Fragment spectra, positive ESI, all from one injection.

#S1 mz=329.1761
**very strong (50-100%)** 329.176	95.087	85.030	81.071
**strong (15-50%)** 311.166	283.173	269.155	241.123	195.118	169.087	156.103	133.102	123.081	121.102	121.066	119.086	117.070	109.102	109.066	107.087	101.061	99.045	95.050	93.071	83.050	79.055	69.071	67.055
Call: Ion formula C20H25O4+; adduct and structure open. tR 7.5 min.

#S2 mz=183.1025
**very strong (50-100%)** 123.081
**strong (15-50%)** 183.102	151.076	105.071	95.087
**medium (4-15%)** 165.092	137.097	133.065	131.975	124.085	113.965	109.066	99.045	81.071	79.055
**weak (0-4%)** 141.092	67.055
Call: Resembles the [M+H]+ spectrum of Cantharidin (CC12C(=O)OC(=O)C1(C)C1CCC2O1, m/z 197.0808); the precursor differs by +H2 -O. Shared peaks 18, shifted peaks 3. So [M+H]+ of C10H14O3. The formula is firmer than the structure. tR 7.5 min.

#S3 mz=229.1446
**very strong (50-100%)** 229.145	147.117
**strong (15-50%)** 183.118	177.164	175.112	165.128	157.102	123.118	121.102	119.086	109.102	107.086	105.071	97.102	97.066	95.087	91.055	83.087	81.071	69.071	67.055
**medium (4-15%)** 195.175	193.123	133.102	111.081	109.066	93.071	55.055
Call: [M+H]+ of C12H20O4. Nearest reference: FA 12:2;O2; the fit is partial. The places of the oxygens and of any double bond are not determined. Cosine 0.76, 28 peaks. tR 7.5 min.

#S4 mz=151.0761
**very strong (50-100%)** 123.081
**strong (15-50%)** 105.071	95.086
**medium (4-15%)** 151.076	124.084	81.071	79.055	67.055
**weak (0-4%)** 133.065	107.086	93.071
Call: Ion formula C9H11O2+; adduct and structure open. Possibly an in-source product of S2. tR 7.5 min.

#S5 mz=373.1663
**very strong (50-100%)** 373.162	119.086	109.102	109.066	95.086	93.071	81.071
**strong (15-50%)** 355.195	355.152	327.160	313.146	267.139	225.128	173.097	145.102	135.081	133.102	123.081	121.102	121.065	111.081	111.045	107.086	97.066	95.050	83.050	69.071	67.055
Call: Not annotated. tR 7.6 min.

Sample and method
Listed for the study as a whole: Synechococcus, environmental samples
Instrument: Q Exactive
Sample metadata: method: Pos mode, MS2
Data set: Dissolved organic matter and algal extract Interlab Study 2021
Keywords: Marine water, Phytoplankton
